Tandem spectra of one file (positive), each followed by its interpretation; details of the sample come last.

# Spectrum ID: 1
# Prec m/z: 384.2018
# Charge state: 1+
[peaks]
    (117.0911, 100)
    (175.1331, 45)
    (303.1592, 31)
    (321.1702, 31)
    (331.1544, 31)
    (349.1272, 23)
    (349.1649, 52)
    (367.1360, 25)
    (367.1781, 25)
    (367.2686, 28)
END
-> C19H30NO7+; most likely C19H26O7 as [M+NH4]+. No structure assigned. Observed at 6.5 min.
Assigned peaks: m/z 349.1649 C19H25O6+ (loss of H2O + NH3); m/z 331.1544 C19H23O5+ (loss of 2 H2O + NH3); m/z 321.1702 C18H25O5+ (loss of CH5NO2); m/z 303.1592 C18H23O4+ (loss of CH7NO3); m/z 175.1331 C9H19O3+; m/z 117.0911 C6H13O2+

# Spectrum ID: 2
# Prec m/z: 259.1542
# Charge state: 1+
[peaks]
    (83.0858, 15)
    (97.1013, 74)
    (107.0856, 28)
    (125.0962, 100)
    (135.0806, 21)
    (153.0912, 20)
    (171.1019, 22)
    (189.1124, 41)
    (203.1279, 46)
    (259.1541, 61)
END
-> The ion is C13H23O5+. Observed at 6.3 min.
Assigned peaks: m/z 259.1541 C13H23O5+ precursor; m/z 203.1279 C10H19O4+ (loss of C3H4O); m/z 189.1124 C9H17O4+ (loss of C4H6O); m/z 171.1019 C9H15O3+ (loss of C4H8O2); m/z 153.0912 C9H13O2+; m/z 135.0806 C9H11O+; m/z 125.0962 C8H13O+; m/z 107.0856 C8H11+; m/z 97.1013 C7H13+; m/z 83.0858 C6H11+

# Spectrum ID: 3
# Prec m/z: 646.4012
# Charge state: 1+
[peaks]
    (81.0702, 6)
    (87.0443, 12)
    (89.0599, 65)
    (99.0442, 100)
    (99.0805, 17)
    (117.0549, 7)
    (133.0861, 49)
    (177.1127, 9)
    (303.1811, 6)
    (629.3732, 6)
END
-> C29H60NO14+; most likely C29H56O14 as [M+NH4]+. No structure assigned. Observed at 6.8 min.
Ranked candidates for C29H56O14 [M+NH4]+: C#CCOCCOCCOCCOCCOCCOCCOCCOCCOCCOCCOCCOCCOCCO 21%; other 79%
Assigned peaks: m/z 629.3732 C29H57O14+ (loss of NH3); m/z 303.1811 C15H27O6+; m/z 177.1127 C8H17O4+; m/z 133.0861 C6H13O3+; m/z 117.0549 C5H9O3+; m/z 99.0805 C6H11O+; m/z 99.0442 C5H7O2+; m/z 89.0599 C4H9O2+; m/z 87.0443 C4H7O2+; m/z 81.0702 C6H9+

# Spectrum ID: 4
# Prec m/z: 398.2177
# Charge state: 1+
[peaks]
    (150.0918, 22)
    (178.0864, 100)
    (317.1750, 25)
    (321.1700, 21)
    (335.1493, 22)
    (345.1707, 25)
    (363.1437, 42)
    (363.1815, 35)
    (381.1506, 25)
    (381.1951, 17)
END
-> The ion is C20H32NO7+. Observed at 6.6 min.
Assigned peaks: m/z 363.1815 C20H27O6+ (loss of H2O + NH3); m/z 345.1707 C20H25O5+ (loss of 2 H2O + NH3); m/z 335.1493 C18H23O6+ (loss of C2H9NO); m/z 321.1700 C18H25O5+ (loss of C2H7NO2); m/z 317.1750 C19H25O4+ (loss of CH7NO3); m/z 178.0864 C10H12NO2+; m/z 150.0918 C9H12NO+

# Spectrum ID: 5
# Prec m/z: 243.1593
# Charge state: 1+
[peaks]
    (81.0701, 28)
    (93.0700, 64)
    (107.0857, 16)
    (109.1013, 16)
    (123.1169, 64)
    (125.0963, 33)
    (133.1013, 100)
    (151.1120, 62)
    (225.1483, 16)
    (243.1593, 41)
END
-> C13H23O4+; most likely C13H22O4 as [M+H]+. No structure assigned. Observed at 6.4 min.
Assigned peaks: m/z 243.1593 C13H23O4+ precursor; m/z 225.1483 C13H21O3+ (loss of H2O); m/z 151.1120 C10H15O+ (loss of C3H8O3); m/z 133.1013 C10H13+; m/z 125.0963 C8H13O+; m/z 123.1169 C9H15+; m/z 109.1013 C8H13+; m/z 107.0857 C8H11+; m/z 93.0700 C7H9+; m/z 81.0701 C6H9+

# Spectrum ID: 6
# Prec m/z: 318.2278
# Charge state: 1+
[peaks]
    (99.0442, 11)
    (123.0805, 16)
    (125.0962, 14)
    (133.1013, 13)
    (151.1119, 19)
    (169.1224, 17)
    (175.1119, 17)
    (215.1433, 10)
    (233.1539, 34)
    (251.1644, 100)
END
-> C16H32NO5+; most likely C16H28O5 as [M+NH4]+. No structure assigned. Observed at 6.4 min.
Assigned peaks: m/z 251.1644 C15H23O3+ (loss of CH9NO2); m/z 233.1539 C15H21O2+ (loss of CH11NO3); m/z 215.1433 C15H19O+; m/z 169.1224 C10H17O2+; m/z 151.1119 C10H15O+; m/z 133.1013 C10H13+; m/z 125.0962 C8H13O+; m/z 123.0805 C8H11O+; m/z 99.0442 C5H7O2+

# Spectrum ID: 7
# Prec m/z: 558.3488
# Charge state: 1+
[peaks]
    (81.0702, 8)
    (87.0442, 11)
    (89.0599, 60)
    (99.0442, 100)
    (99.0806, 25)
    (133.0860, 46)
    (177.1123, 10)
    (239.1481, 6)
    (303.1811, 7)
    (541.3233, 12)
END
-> C25H52NO12+; most likely C25H48O12 as [M+NH4]+. No structure assigned. Observed at 6.7 min.
Assigned peaks: m/z 541.3233 C25H49O12+ (loss of NH3); m/z 303.1811 C15H27O6+; m/z 177.1123 C8H17O4+; m/z 133.0860 C6H13O3+; m/z 99.0806 C6H11O+; m/z 99.0442 C5H7O2+; m/z 89.0599 C4H9O2+; m/z 87.0442 C4H7O2+; m/z 81.0702 C6H9+

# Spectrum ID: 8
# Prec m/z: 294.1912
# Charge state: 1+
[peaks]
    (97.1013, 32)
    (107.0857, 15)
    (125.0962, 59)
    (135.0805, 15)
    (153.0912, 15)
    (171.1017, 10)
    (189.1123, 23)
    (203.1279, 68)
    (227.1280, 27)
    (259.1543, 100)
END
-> C13H28NO6+; most likely C13H24O6 as [M+NH4]+. No structure assigned. Observed at 6.5 min.
Ranked candidates for C13H24O6 [M+NH4]+: 9-O-(2,3-dihydroxypropyl) 1-O-methyl nonanedioate, COC(=O)CCCCCCCC(=O)OCC(O)CO (in silico) 9%; COC(=O)CCCCCCCC(=O)OC(CO)CO (in silico) 3%; other 88%
Assigned peaks: m/z 259.1543 C13H23O5+ (loss of H2O + NH3); m/z 227.1280 C12H19O4+ (loss of CH9NO2); m/z 203.1279 C10H19O4+ (loss of C3H9NO2); m/z 189.1123 C9H17O4+; m/z 153.0912 C9H13O2+; m/z 135.0805 C9H11O+; m/z 125.0962 C8H13O+; m/z 107.0857 C8H11+; m/z 97.1013 C7H13+

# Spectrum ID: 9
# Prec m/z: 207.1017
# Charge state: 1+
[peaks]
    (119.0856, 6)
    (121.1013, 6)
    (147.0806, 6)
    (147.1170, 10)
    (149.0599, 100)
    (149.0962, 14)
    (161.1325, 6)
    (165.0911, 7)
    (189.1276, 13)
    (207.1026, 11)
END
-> The ion is C12H15O3+. Observed at 6.7 min.
Assigned peaks: m/z 207.1026 C12H15O3+ precursor; m/z 165.0911 C10H13O2+ (loss of C2H2O); m/z 149.0962 C10H13O+ (loss of C2H2O2); m/z 149.0599 C9H9O2+ (loss of C3H6O); m/z 147.0806 C10H11O+ (loss of C2H4O2); m/z 121.1013 C9H13+ (loss of C3H2O3); m/z 119.0856 C9H11+ (loss of C3H4O3)

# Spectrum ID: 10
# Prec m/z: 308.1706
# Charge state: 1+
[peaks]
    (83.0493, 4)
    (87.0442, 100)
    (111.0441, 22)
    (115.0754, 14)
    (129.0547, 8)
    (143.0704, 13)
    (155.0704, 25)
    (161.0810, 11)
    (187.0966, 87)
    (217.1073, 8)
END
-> C13H26NO7+; most likely C13H22O7 as [M+NH4]+. No structure assigned. Observed at 6.8 min.
Ranked candidates for C13H22O7 [M+NH4]+: COC(=O)CCCCC(=O)OCCOCCOC(C)=O (in silico) 11%; other 89%
Assigned peaks: m/z 217.1073 C10H17O5+ (loss of C3H9NO2); m/z 187.0966 C9H15O4+; m/z 161.0810 C7H13O4+; m/z 155.0704 C8H11O3+; m/z 143.0704 C7H11O3+; m/z 129.0547 C6H9O3+; m/z 115.0754 C6H11O2+; m/z 111.0441 C6H7O2+; m/z 87.0442 C4H7O2+

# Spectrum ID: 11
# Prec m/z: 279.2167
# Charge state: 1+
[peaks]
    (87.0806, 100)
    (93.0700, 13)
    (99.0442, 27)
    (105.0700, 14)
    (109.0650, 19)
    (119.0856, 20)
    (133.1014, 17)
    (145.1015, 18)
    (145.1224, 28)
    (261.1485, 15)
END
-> C14H31O5+; most likely C14H30O5 as [M+H]+. No structure assigned. Observed at 6.8 min.
Ranked candidates for C14H30O5 [M+H]+: CCOCC(C)OCC(C)OCC(C)OCC(C)O 12%; 2-[2-[2-(2-ethoxypropoxy)propoxy]propoxy]propan-1-ol, CCOC(C)COC(C)COC(C)COC(C)CO 10%; other 78%
Assigned peaks: m/z 145.1224 C8H17O2+; m/z 145.1015 C11H13+; m/z 133.1014 C10H13+; m/z 119.0856 C9H11+; m/z 109.0650 C7H9O+; m/z 105.0700 C8H9+; m/z 99.0442 C5H7O2+; m/z 93.0700 C7H9+; m/z 87.0806 C5H11O+

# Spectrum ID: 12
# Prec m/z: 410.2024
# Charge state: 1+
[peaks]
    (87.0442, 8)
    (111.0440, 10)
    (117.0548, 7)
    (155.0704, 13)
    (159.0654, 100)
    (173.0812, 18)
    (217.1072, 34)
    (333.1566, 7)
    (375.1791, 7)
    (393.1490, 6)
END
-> C17H32NO10+; most likely C17H28O10 as [M+NH4]+. No structure assigned. Observed at 6.3 min.
Assigned peaks: m/z 217.1072 C10H17O5+; m/z 173.0812 C8H13O4+; m/z 159.0654 C7H11O4+; m/z 155.0704 C8H11O3+; m/z 117.0548 C5H9O3+; m/z 111.0440 C6H7O2+; m/z 87.0442 C4H7O2+

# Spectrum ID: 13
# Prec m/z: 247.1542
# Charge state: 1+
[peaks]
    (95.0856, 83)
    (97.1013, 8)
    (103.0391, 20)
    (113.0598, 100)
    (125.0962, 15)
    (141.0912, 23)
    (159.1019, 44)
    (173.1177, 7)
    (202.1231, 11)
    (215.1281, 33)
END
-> C12H23O5+; most likely C12H22O5 as [M+H]+. No structure assigned. Observed at 6.3 min.
Assigned peaks: m/z 215.1281 C11H19O4+ (loss of CH4O); m/z 173.1177 C9H17O3+ (loss of C3H6O2); m/z 159.1019 C8H15O3+ (loss of C4H8O2); m/z 141.0912 C8H13O2+; m/z 125.0962 C8H13O+; m/z 113.0598 C6H9O2+; m/z 103.0391 C4H7O3+; m/z 97.1013 C7H13+; m/z 95.0856 C7H11+

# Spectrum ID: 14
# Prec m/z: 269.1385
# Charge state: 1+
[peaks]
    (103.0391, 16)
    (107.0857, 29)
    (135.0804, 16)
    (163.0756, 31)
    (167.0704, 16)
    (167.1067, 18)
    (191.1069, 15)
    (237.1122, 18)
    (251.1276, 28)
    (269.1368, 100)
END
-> No annotation. Observed at 6.4 min.

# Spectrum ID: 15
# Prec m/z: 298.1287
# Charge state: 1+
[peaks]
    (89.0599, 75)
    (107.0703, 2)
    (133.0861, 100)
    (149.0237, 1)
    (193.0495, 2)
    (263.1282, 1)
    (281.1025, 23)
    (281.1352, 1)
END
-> C14H20NO6+; most likely C14H16O6 as [M+NH4]+. No structure assigned. Observed at 6.2 min.
Ranked candidates for C14H16O6 [M+NH4]+: O=C1OCCOCCOCCOC(=O)c2ccccc21 (in silico) 13%; O=C1OCCOCCOCCOC(=O)c2cccc1c2 8%; O=C1OCCOCCOCCOC(=O)c2ccc1cc2 4%; other 75%
Assigned peaks: m/z 281.1025 C14H17O6+ (loss of NH3); m/z 133.0861 C6H13O3+; m/z 89.0599 C4H9O2+

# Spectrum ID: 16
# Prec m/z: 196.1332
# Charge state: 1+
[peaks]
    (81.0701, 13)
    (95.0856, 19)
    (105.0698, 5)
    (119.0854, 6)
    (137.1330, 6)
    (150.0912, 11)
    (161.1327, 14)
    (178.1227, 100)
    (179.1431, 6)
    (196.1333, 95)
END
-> The ion is C11H18NO2+. Observed at 6.3 min.
Assigned peaks: m/z 196.1333 C11H18NO2+ precursor; m/z 178.1227 C11H16NO+ (loss of H2O); m/z 150.0912 C9H12NO+ (loss of C2H6O); m/z 137.1330 C10H17+ (loss of CHNO2); m/z 119.0854 C9H11+ (loss of C2H7NO2); m/z 105.0698 C8H9+ (loss of C3H9NO2); m/z 95.0856 C7H11+; m/z 81.0701 C6H9+

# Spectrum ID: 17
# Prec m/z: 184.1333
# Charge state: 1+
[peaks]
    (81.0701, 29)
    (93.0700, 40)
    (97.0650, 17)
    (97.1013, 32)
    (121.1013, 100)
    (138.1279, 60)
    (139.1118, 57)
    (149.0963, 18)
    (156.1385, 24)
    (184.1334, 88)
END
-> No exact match. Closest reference: Sebacic acid, O=C(O)CCCCCCCCC(=O)O ([M+H-H2O]+ 185.1172), shifted by -0.9840 (+HN -O). That gives C10H18NO2+. The scaffold is a hypothesis. Observed at 6.6 min.
Assigned peaks: m/z 184.1334 C10H18NO2+ precursor; m/z 156.1385 C9H18NO+ (loss of CO); m/z 149.0963 C10H13O+ (loss of H2O + NH3); m/z 139.1118 C9H15O+ (loss of CH3NO); m/z 138.1279 C9H16N+ (loss of CH2O2); m/z 121.1013 C9H13+ (loss of CH5NO2); m/z 97.1013 C7H13+ (loss of C3H5NO2); m/z 97.0650 C6H9O+ (loss of C4H9NO); m/z 93.0700 C7H9+ (loss of C3H9NO2); m/z 81.0701 C6H9+

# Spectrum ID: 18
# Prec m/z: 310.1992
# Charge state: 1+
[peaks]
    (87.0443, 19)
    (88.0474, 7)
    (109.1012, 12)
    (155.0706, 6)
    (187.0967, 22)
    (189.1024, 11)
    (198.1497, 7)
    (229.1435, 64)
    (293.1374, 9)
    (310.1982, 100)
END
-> The ion is C15H29NNaO4+. This ion alone may not settle the call. Observed at 6.7 min.
Assigned peaks: m/z 310.1982 C15H29NNaO4+ precursor; m/z 229.1435 C12H21O4+ (loss of C3H8NNa); m/z 198.1497 C11H20NO2+; m/z 187.0967 C9H15O4+; m/z 155.0706 C8H11O3+; m/z 109.1012 C8H13+; m/z 87.0443 C4H7O2+

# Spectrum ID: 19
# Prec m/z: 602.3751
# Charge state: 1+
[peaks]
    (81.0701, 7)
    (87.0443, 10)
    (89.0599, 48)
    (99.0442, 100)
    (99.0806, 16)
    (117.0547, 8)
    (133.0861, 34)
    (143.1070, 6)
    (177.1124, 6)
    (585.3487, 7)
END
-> C27H56NO13+; most likely C27H52O13 as [M+NH4]+. No structure assigned. Observed at 6.7 min.
Assigned peaks: m/z 585.3487 C27H53O13+ (loss of NH3); m/z 177.1124 C8H17O4+; m/z 143.1070 C8H15O2+; m/z 133.0861 C6H13O3+; m/z 117.0547 C5H9O3+; m/z 99.0806 C6H11O+; m/z 99.0442 C5H7O2+; m/z 89.0599 C4H9O2+; m/z 87.0443 C4H7O2+; m/z 81.0701 C6H9+

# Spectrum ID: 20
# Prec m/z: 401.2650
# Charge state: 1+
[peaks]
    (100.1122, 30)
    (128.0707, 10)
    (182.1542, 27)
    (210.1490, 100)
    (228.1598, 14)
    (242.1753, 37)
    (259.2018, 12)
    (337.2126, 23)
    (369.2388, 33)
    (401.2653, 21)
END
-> C20H37N2O6+; most likely C20H36N2O6 as [M+H]+. No structure assigned. Observed at 6.4 min.
Ranked candidates for C20H36N2O6 [M+H]+: COC(=O)CCCCC(=O)NCCCCCCNC(=O)CCCCC(=O)OC 24%; O=C(O)CCCCCC(=O)NCCCCCCNC(=O)CCCCCC(=O)O 3%; other 73%
Assigned peaks: m/z 401.2653 C20H37N2O6+ precursor; m/z 369.2388 C19H33N2O5+ (loss of CH4O); m/z 337.2126 C18H29N2O4+ (loss of C2H8O2); m/z 259.2018 C13H27N2O3+; m/z 242.1753 C13H24NO3+; m/z 228.1598 C12H22NO3+; m/z 210.1490 C12H20NO2+; m/z 182.1542 C11H20NO+; m/z 128.0707 C6H10NO2+; m/z 100.1122 C6H14N+

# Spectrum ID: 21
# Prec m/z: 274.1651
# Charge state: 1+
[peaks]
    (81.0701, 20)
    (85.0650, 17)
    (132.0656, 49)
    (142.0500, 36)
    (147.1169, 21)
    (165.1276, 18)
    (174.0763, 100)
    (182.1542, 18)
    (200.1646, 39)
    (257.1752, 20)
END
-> Best ion formula, uncertain: C13H24NO5+. Observed at 6.4 min.
Assigned peaks: m/z 200.1646 C11H22NO2+ (loss of C2H2O3); m/z 182.1542 C11H20NO+ (loss of C2H4O4); m/z 174.0763 C7H12NO4+; m/z 165.1276 C11H17O+; m/z 147.1169 C11H15+; m/z 142.0500 C6H8NO3+; m/z 132.0656 C5H10NO3+; m/z 85.0650 C5H9O+; m/z 81.0701 C6H9+

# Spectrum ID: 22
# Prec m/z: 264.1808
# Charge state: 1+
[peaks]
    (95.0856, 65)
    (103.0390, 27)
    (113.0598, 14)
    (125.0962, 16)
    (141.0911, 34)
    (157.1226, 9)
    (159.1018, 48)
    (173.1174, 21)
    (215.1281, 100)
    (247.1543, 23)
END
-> C12H26NO5+; most likely C12H22O5 as [M+NH4]+. No structure assigned. Observed at 6.3 min.
Assigned peaks: m/z 247.1543 C12H23O5+ (loss of NH3); m/z 215.1281 C11H19O4+ (loss of CH7NO); m/z 173.1174 C9H17O3+ (loss of C3H9NO2); m/z 159.1018 C8H15O3+; m/z 157.1226 C9H17O2+; m/z 141.0911 C8H13O2+; m/z 125.0962 C8H13O+; m/z 113.0598 C6H9O2+; m/z 103.0390 C4H7O3+; m/z 95.0856 C7H11+

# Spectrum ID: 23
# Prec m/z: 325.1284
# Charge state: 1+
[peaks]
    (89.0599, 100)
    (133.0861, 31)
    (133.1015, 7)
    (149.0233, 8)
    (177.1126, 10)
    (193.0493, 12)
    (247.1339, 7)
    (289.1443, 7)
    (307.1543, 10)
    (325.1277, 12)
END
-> Best ion formula, uncertain: C16H21O7+. Observed at 6.6 min.
Assigned peaks: m/z 325.1277 C16H21O7+ precursor; m/z 247.1339 C15H19O3+ (loss of CH2O4); m/z 193.0493 C10H9O4+; m/z 177.1126 C8H17O4+; m/z 149.0233 C8H5O3+; m/z 133.1015 C10H13+; m/z 133.0861 C6H13O3+; m/z 89.0599 C4H9O2+

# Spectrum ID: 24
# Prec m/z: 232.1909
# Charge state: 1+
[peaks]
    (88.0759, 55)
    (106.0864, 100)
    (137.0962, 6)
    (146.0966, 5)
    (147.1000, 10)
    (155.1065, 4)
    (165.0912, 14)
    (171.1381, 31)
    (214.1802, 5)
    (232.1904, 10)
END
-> The ion is C12H26NO3+. Class: Fatty Acyls. Observed at 6.6 min.
Assigned peaks: m/z 232.1904 C12H26NO3+ precursor; m/z 214.1802 C12H24NO2+ (loss of H2O); m/z 171.1381 C10H19O2+ (loss of C2H7NO); m/z 155.1065 C9H15O2+ (loss of C3H11NO); m/z 137.0962 C9H13O+ (loss of C3H13NO2); m/z 106.0864 C4H12NO2+; m/z 88.0759 C4H10NO+

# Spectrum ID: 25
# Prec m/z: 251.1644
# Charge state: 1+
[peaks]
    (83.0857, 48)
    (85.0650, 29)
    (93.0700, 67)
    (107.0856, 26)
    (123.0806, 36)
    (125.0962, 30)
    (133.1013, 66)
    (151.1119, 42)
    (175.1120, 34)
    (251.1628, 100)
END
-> No confident match or formula. Observed at 6.4 min.

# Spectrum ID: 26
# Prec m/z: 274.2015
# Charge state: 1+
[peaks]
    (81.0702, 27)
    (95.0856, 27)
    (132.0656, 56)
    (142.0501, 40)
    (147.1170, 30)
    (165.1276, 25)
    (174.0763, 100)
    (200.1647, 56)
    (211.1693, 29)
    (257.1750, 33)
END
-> The ion is C14H28NO4+. Observed at 6.4 min.
Assigned peaks: m/z 257.1750 C14H25O4+ (loss of NH3); m/z 211.1693 C13H23O2+ (loss of CH5NO2); m/z 200.1647 C11H22NO2+ (loss of C3H6O2); m/z 174.0763 C7H12NO4+; m/z 165.1276 C11H17O+; m/z 147.1170 C11H15+; m/z 95.0856 C7H11+; m/z 81.0702 C6H9+

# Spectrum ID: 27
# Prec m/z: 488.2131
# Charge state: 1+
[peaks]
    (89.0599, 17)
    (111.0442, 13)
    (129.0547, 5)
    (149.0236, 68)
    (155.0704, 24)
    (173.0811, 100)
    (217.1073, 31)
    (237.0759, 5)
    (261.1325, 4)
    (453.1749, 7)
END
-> C22H34NO11+; most likely C22H30O11 as [M+NH4]+. No structure assigned. Class: Carboxylic acids and derivatives. Observed at 6.6 min.
Assigned peaks: m/z 453.1749 C22H29O10+ (loss of H2O + NH3); m/z 237.0759 C12H13O5+; m/z 217.1073 C10H17O5+; m/z 173.0811 C8H13O4+; m/z 155.0704 C8H11O3+; m/z 149.0236 C8H5O3+; m/z 129.0547 C6H9O3+; m/z 111.0442 C6H7O2+; m/z 89.0599 C4H9O2+

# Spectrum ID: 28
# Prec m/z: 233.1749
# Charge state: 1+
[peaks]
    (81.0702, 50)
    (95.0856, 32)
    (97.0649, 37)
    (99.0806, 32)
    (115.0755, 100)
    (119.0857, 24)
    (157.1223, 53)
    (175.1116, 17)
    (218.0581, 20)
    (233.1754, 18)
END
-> The ion is C12H25O4+. Observed at 6.4 min.
Assigned peaks: m/z 233.1754 C12H25O4+ precursor; m/z 157.1223 C9H17O2+ (loss of C3H8O2); m/z 119.0857 C9H11+; m/z 115.0755 C6H11O2+; m/z 99.0806 C6H11O+; m/z 97.0649 C6H9O+; m/z 95.0856 C7H11+; m/z 81.0702 C6H9+

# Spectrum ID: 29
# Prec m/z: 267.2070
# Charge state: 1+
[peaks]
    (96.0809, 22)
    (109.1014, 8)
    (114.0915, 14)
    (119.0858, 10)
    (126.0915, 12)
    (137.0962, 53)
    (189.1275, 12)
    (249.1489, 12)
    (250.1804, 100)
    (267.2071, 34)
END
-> The ion is C15H27N2O2+. Observed at 6.7 min.
Assigned peaks: m/z 267.2071 C15H27N2O2+ precursor; m/z 250.1804 C15H24NO2+ (loss of NH3); m/z 189.1275 C13H17O+ (loss of C2H10N2O); m/z 137.0962 C9H13O+; m/z 126.0915 C7H12NO+; m/z 119.0858 C9H11+; m/z 114.0915 C6H12NO+; m/z 109.1014 C8H13+; m/z 96.0809 C6H10N+

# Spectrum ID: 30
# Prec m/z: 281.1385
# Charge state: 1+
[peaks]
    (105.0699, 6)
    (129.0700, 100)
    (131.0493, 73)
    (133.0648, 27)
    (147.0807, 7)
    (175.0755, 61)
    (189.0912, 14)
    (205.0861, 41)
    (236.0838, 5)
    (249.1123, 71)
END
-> C15H21O5+; most likely C15H20O5 as [M+H]+. No structure assigned. Observed at 6.7 min.
Assigned peaks: m/z 249.1123 C14H17O4+ (loss of CH4O); m/z 205.0861 C12H13O3+ (loss of C3H8O2); m/z 189.0912 C12H13O2+ (loss of C3H8O3); m/z 175.0755 C11H11O2+; m/z 147.0807 C10H11O+; m/z 133.0648 C9H9O+; m/z 131.0493 C9H7O+; m/z 129.0700 C10H9+; m/z 105.0699 C8H9+

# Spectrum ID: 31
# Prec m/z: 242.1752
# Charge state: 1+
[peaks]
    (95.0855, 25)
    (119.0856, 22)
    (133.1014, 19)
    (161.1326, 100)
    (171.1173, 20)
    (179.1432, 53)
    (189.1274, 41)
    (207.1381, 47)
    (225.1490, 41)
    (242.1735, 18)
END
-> The ion is C13H24NO3+. Observed at 6.5 min.
Assigned peaks: m/z 242.1735 C13H24NO3+ precursor; m/z 225.1490 C13H21O3+ (loss of NH3); m/z 207.1381 C13H19O2+ (loss of H2O + NH3); m/z 189.1274 C13H17O+ (loss of 2 H2O + NH3); m/z 179.1432 C12H19O+ (loss of CH5NO2); m/z 171.1173 C13H15+ (loss of H9NO3); m/z 161.1326 C12H17+ (loss of CH7NO3); m/z 133.1014 C10H13+; m/z 119.0856 C9H11+; m/z 95.0855 C7H11+

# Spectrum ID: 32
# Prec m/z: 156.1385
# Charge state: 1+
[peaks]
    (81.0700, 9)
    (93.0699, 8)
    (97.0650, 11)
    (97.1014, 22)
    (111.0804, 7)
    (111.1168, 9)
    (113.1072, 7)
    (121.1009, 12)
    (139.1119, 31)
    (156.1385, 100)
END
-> The ion is C9H18NO+. Observed at 6.6 min.
Assigned peaks: m/z 156.1385 C9H18NO+ precursor; m/z 139.1119 C9H15O+ (loss of NH3); m/z 121.1009 C9H13+ (loss of H2O + NH3); m/z 111.1168 C8H15+ (loss of CH3NO); m/z 111.0804 C7H11O+ (loss of C2H7N); m/z 97.1014 C7H13+ (loss of C2H5NO); m/z 97.0650 C6H9O+ (loss of C3H9N); m/z 93.0699 C7H9+ (loss of C2H9NO); m/z 81.0700 C6H9+ (loss of C3H9NO)

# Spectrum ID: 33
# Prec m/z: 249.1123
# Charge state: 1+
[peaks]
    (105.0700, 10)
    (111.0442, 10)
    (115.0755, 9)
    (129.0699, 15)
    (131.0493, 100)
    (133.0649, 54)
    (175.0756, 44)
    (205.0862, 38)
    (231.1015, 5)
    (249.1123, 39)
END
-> The ion is C14H17O4+. Observed at 6.7 min.
Assigned peaks: m/z 249.1123 C14H17O4+ precursor; m/z 231.1015 C14H15O3+ (loss of H2O); m/z 205.0862 C12H13O3+ (loss of C2H4O); m/z 175.0756 C11H11O2+ (loss of C3H6O2); m/z 133.0649 C9H9O+; m/z 131.0493 C9H7O+; m/z 129.0699 C10H9+; m/z 115.0755 C6H11O2+; m/z 111.0442 C6H7O2+; m/z 105.0700 C8H9+

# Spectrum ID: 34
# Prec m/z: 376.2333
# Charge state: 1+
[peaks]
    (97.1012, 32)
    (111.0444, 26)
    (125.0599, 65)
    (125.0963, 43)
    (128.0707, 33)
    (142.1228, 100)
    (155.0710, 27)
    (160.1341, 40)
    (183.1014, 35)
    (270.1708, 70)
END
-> The ion is C18H34NO7+. Observed at 6.3 min.
Assigned peaks: m/z 270.1708 C14H24NO4+; m/z 183.1014 C10H15O3+; m/z 160.1341 C8H18NO2+; m/z 155.0710 C8H11O3+; m/z 142.1228 C8H16NO+; m/z 128.0707 C6H10NO2+; m/z 125.0963 C8H13O+; m/z 125.0599 C7H9O2+; m/z 111.0444 C6H7O2+; m/z 97.1012 C7H13+

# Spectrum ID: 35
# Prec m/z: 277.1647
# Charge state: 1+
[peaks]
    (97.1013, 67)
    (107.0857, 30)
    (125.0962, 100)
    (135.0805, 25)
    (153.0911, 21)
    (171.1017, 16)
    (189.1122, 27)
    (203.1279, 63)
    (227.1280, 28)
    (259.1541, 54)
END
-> C13H25O6+; most likely C13H24O6 as [M+H]+. No structure assigned. Observed at 6.6 min.
Ranked candidates for C13H24O6 [M+H]+: 9-O-(2,3-dihydroxypropyl) 1-O-methyl nonanedioate, COC(=O)CCCCCCCC(=O)OCC(O)CO (in silico) 7%; other 93%
Assigned peaks: m/z 259.1541 C13H23O5+ (loss of H2O); m/z 227.1280 C12H19O4+ (loss of CH6O2); m/z 203.1279 C10H19O4+ (loss of C3H6O2); m/z 189.1122 C9H17O4+ (loss of C4H8O2); m/z 171.1017 C9H15O3+; m/z 135.0805 C9H11O+; m/z 125.0962 C8H13O+; m/z 107.0857 C8H11+; m/z 97.1013 C7H13+

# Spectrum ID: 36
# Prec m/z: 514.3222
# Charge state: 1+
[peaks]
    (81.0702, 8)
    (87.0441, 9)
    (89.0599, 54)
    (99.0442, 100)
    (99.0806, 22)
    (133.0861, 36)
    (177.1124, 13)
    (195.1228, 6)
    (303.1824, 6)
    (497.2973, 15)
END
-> C23H48NO11+; most likely C23H44O11 as [M+NH4]+. No structure assigned. Observed at 6.6 min.
Assigned peaks: m/z 497.2973 C23H45O11+ (loss of NH3); m/z 195.1228 C8H19O5+; m/z 177.1124 C8H17O4+; m/z 133.0861 C6H13O3+; m/z 99.0806 C6H11O+; m/z 99.0442 C5H7O2+; m/z 89.0599 C4H9O2+; m/z 87.0441 C4H7O2+; m/z 81.0702 C6H9+

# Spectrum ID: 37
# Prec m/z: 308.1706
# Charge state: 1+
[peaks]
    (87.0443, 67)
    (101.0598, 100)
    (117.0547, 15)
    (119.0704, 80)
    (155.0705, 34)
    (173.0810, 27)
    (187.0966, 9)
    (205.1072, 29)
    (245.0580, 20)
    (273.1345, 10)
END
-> C13H26NO7+; most likely C13H22O7 as [M+NH4]+. No structure assigned. Observed at 6.4 min.
Ranked candidates for C13H22O7 [M+NH4]+: COC(=O)CC(C)OC(=O)CC(C)OC(=O)CC(C)O 51%; other 49%
Assigned peaks: m/z 273.1345 C13H21O6+ (loss of H2O + NH3); m/z 205.1072 C9H17O5+; m/z 187.0966 C9H15O4+; m/z 173.0810 C8H13O4+; m/z 155.0705 C8H11O3+; m/z 119.0704 C5H11O3+; m/z 117.0547 C5H9O3+; m/z 101.0598 C5H9O2+; m/z 87.0443 C4H7O2+

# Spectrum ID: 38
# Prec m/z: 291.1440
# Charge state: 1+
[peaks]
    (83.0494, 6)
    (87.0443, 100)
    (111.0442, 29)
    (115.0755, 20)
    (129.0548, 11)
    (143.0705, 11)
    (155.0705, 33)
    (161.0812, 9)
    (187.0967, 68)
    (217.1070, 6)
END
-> C13H23O7+; most likely C13H22O7 as [M+H]+. No structure assigned. Observed at 6.8 min.
Assigned peaks: m/z 217.1070 C10H17O5+ (loss of C3H6O2); m/z 187.0967 C9H15O4+; m/z 161.0812 C7H13O4+; m/z 155.0705 C8H11O3+; m/z 143.0705 C7H11O3+; m/z 129.0548 C6H9O3+; m/z 115.0755 C6H11O2+; m/z 111.0442 C6H7O2+; m/z 87.0443 C4H7O2+; m/z 83.0494 C5H7O+

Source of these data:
Source given for the study: environmental samples
Acquired on: Q Exactive
Sample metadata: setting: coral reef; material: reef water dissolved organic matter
Project: Moorea2021 Diel PearlJam Recharge
Accession: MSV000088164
